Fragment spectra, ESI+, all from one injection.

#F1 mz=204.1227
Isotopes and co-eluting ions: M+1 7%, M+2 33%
m/z 60.0809: 8 "C3H10N+ (loss of C6H8O4)", m/z 85.0283: 100 "C4H5O2+ (loss of C5H13NO2)", m/z 144.1010: 6 "C7H14NO2+ (loss of C2H4O2)", m/z 145.0490: 9 "C6H9O4+ (loss of C3H9N)", m/z 204.1226: 17 "precursor"
Result: Composition C9H18NO4+; not identified further. Likely class: Carboxylic acids and derivatives. (p = 1.00). Retention 245 s. Energy setting: 50.

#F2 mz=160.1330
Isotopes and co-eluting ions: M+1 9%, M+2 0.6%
m/z 43.0177: 4 "C2H3O+ (loss of C6H15NO)", m/z 55.0541: 65 "C4H7+ (loss of C4H11NO2)", m/z 59.0491: 12 "C3H7O+ (loss of C5H11NO)", m/z 60.0807: 54 "C3H10N+ (loss of C5H8O2)", m/z 83.0490: 15 "C5H7O+ (loss of C3H11NO)", m/z 101.0595: 59 "C5H9O2+ (loss of C3H9N)", m/z 160.1330: 100 "precursor"
Result: Composition C8H18NO2+; not identified further. (p = 1.00). Retention 244 s. Energy setting: 50.

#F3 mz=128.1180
m/z 42.0339: 34 "C2H4N+ (loss of C4H10N2)", m/z 44.0495: 30 "C2H6N+ (loss of C4H8N2)", m/z 46.0652: 27 "C2H8N+ (loss of C4H6N2)", m/z 55.0541: 32 "C4H7+ (loss of C2H7N3)", m/z 68.0496: 27 "C4H6N+ (loss of C2H8N2)", m/z 70.0653: 100 "C4H8N+ (loss of C2H6N2)", m/z 82.0651: 51 "C5H8N+ (loss of CH6N2)", m/z 111.0922: 78 "C6H11N2+ (loss of NH3)"
Result: Composition C6H14N3+; not identified further. (p = 1.00). Retention 244 s. Energy setting: 50.

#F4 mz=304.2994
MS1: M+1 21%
m/z 58.0650: 38 "C3H8N+", m/z 61.9719: 2, m/z 85.9422: 2, m/z 91.0541: 100 "C7H7+", m/z 212.2368: 30 "C14H30N+ (loss of C7H8)", m/z 228.0172: 3, m/z 238.1683: 2, m/z 304.2999: 68 "precursor"
Result: Composition C21H38N+; not identified further. Likely class: Benzene and substituted derivatives. (p = 1.00). Retention 249 s. Energy setting: 50.

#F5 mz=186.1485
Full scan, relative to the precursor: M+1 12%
m/z 58.0650: 22 "C3H8N+ (loss of C7H12O2)", m/z 67.0543: 4 "C5H7+ (loss of C5H13NO2)", m/z 71.0492: 3 "C4H7O+ (loss of C6H13NO)", m/z 90.0896: 2, m/z 95.0855: 14 "C7H11+ (loss of C3H9NO2)", m/z 100.9670: 8, m/z 123.0801: 2 "C8H11O+ (loss of C2H9NO)", m/z 141.0905: 3 "C8H13O2+ (loss of C2H7N)", m/z 186.1488: 100 "precursor"
Result: Likely formula C10H19NO2 ([M+H]+, ion C10H20NO2+). (p = 0.94). Retention 249 s. Energy setting: 50.

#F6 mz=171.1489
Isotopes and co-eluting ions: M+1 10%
m/z 46.0650: 100 "C2H8N+ (loss of C7H11NO)", m/z 72.0444: 71 "C3H6NO+ (loss of C6H13N)", m/z 83.0854: 31 "C6H11+ from *C1CCCCC1", m/z 84.9675: 20, m/z 89.0711: 51 "C3H9N2O+ (loss of C6H10)", m/z 171.1502: 54 "precursor"
Result: C9H18N2O, seen as [M+H]+; assigned to 3-Cyclohexyl-1,1-dimethylurea, CN(C)C(=O)NC1CCCCC1. Likely class: Organic carbonic acids and derivatives. (p = 0.91). Retention 248 s. Energy setting: 50.
Chance of each structure for C9H18N2O [M+H]+: 3-Cyclohexyl-1,1-dimethylurea, CN(C)C(=O)NC1CCCCC1 (0.91); something else (0.09)

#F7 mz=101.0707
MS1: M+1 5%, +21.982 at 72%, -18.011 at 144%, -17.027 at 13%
m/z 55.0543: 8, m/z 59.0602: 100 "C2H7N2+ (loss of C2H2O)", m/z 60.0447: 11 "C2H6NO+ (loss of C2H3N)", m/z 101.0712: 17 "precursor"
Result: Composition C4H9N2O+; not identified further. (p = 0.99). Retention 249 s. Energy setting: 50.

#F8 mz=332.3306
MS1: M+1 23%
m/z 58.0650: 38 "C3H8N+", m/z 91.0541: 100 "C7H7+", m/z 240.2686: 26 "C16H34N+ (loss of C7H8)", m/z 332.3308: 66 "precursor"
Result: [M]+ of C23H42N: Benzyl-dimethyl-tetradecylammonium, CCCCCCCCCCCCCC[N+](C)(C)Cc1ccccc1, or an isomer much like it. Likely class: Benzene and substituted derivatives. (p = 0.97). Retention 248 s. Energy setting: 50.
Chance of each structure for C23H42N [M]+: Benzyl-dimethyl-tetradecylammonium, CCCCCCCCCCCCCC[N+](C)(C)Cc1ccccc1 (0.97); something else (0.03)

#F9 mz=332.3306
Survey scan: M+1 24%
m/z 58.0651: 37 "C3H8N+", m/z 91.0541: 100 "C7H7+", m/z 240.2683: 24 "C16H34N+ (loss of C7H8)", m/z 332.3308: 60 "precursor"
Result: [M]+ of C23H42N: Benzyl-dimethyl-tetradecylammonium, CCCCCCCCCCCCCC[N+](C)(C)Cc1ccccc1, or an isomer much like it. Likely class: Benzene and substituted derivatives. (p = 0.97). Retention 253 s. Energy setting: 50.
Chance of each structure for C23H42N [M]+: Benzyl-dimethyl-tetradecylammonium, CCCCCCCCCCCCCC[N+](C)(C)Cc1ccccc1 (0.97); something else (0.03)

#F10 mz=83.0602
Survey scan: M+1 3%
m/z 42.0338: 100 "C2H4N+ (loss of C2H3N)", m/z 59.0492: 3, m/z 76.0613: 2, m/z 83.0602: 25 "precursor"
Result: Composition C4H7N2+; not identified further. (p = 0.99). Retention 248 s. Energy setting: 50.

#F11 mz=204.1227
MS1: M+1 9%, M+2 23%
m/z 60.0809: 9 "C3H10N+ (loss of C6H8O4)", m/z 85.0283: 100 "C4H5O2+ (loss of C5H13NO2)", m/z 145.0496: 4, m/z 204.1226: 8 "precursor"
Result: Composition C9H18NO4+; not identified further. Likely class: Carboxylic acids and derivatives. (p = 1.00). Retention 250 s. Energy setting: 50.

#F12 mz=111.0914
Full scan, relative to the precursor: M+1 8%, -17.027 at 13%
m/z 42.9468: 2, m/z 70.0649: 18 "C4H8N+ (loss of C2H3N)", m/z 83.0602: 4 "C4H7N2+ (loss of C2H4)", m/z 111.0916: 100 "precursor"
Result: Composition C6H11N2+; not identified further. (p = 0.99). Retention 251 s. Energy setting: 50.

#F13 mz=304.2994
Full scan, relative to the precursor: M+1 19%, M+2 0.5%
m/z 58.0650: 33 "C3H8N+", m/z 91.0541: 100 "C7H7+", m/z 104.1218: 2, m/z 166.1663: 2, m/z 212.2375: 22 "C14H30N+ (loss of C7H8)", m/z 231.8541: 2, m/z 304.2997: 47 "precursor"
Result: Composition C21H38N+; not identified further. Likely class: Benzene and substituted derivatives. (p = 1.00). Retention 244 s. Energy setting: 50.

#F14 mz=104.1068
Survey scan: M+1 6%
m/z 42.0338: 1, m/z 44.0496: 1 "C2H6N+ (loss of C3H8O)", m/z 45.0334: 5 "C2H5O+ (loss of C3H9N)", m/z 58.0650: 1 "C3H8N+ dimethyliminium", m/z 59.0729: 1, m/z 60.0807: 19 "C3H10N+ protonated trimethylamine", m/z 104.1069: 100 "precursor"
Result: Level 2: Choline | C5H14NO | [M]+ | C[N+](C)(C)CCO. Retention 244 s. Energy setting: 50.

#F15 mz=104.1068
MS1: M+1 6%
m/z 42.0338: 1 "C2H4N+ (loss of C3H10O)", m/z 45.0335: 5 "C2H5O+ (loss of C3H9N)", m/z 58.0651: 2 "C3H8N+ dimethyliminium", m/z 59.0730: 1, m/z 60.0807: 16 "C3H10N+ protonated trimethylamine", m/z 104.1069: 100 "precursor"
Result: C5H14NO, seen as [M]+; assigned to Choline, C[N+](C)(C)CCO. Likely class: Organonitrogen compounds. (p = 0.95). Retention 249 s. Energy setting: 50.
Chance of each structure for C5H14NO [M]+: Choline, C[N+](C)(C)CCO (0.95); something else (0.05)

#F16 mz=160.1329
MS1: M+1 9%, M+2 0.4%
m/z 43.0178: 4 "C2H3O+ (loss of C6H15NO)", m/z 55.0542: 53 "C4H7+ (loss of C4H11NO2)", m/z 59.0491: 10 "C3H7O+ (loss of C5H11NO)", m/z 60.0807: 47 "C3H10N+ (loss of C5H8O2)", m/z 83.0490: 11 "C5H7O+ (loss of C3H11NO)", m/z 101.0596: 53 "C5H9O2+ (loss of C3H9N)", m/z 160.1331: 100 "precursor"
Result: Composition C8H18NO2+; not identified further. (p = 1.00). Retention 249 s. Energy setting: 50.

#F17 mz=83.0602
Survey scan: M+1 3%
m/z 42.0338: 42 "C2H4N+ (loss of C2H3N)", m/z 42.0598: 9, m/z 44.0494: 100 "C2H6N+ (loss of C2HN)", m/z 48.9267: 8
Result: Composition C4H7N2+; not identified further. (p = 0.98). Retention 251 s. Energy setting: 50.

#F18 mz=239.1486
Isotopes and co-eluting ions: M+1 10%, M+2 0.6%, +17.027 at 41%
m/z 83.8984: 21, m/z 89.0596: 100 "C4H9O2+ (loss of C6H14O4)", m/z 95.8584: 24, m/z 172.9346: 19
Result: Composition C10H23O6+; not identified further. (p = 0.95). Retention 245 s. Energy setting: 50.
Chance of each structure for C10H22O6 [M+H]+: pentaethylene glycol, OCCOCCOCCOCCOCCO (0.48); something else (0.52)

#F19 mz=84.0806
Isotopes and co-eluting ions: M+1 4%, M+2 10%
m/z 42.0338: 100 "C2H4N+ (loss of C3H6)", m/z 45.0216: 21
Result: Composition C5H10N+; not identified further. Possibly formed in the source. (p = 0.91). Retention 251 s. Energy setting: 50.

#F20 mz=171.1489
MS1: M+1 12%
m/z 46.0651: 100 "C2H8N+ (loss of C7H11NO)", m/z 55.0542: 37 "C4H7+ (loss of C5H12N2O)", m/z 72.0445: 93 "C3H6NO+ (loss of C6H13N)", m/z 83.0856: 28 "C6H11+ from *C1CCCCC1", m/z 89.0708: 56 "C3H9N2O+ (loss of C6H10)", m/z 117.1340: 18, m/z 171.1499: 50 "precursor"
Result: C9H18N2O, seen as [M+H]+; assigned to 3-Cyclohexyl-1,1-dimethylurea, CN(C)C(=O)NC1CCCCC1. Likely class: Organic carbonic acids and derivatives. (p = 0.92). Retention 253 s. Energy setting: 50.
Chance of each structure for C9H18N2O [M+H]+: 3-Cyclohexyl-1,1-dimethylurea, CN(C)C(=O)NC1CCCCC1 (0.92); something else (0.08)

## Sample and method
Organism: Homo sapiens (uninfected)
Mass spectrometer: Thermo Orbitrap Exploris 240
This injection: health: uninfected; treatment: vehicle (DMSO); material: red blood cells; time: 12 h; chromatography: HILIC; Atlantis Premier BEH Z-HILIC (100 x 2.1mm, 1.7um)
Dataset: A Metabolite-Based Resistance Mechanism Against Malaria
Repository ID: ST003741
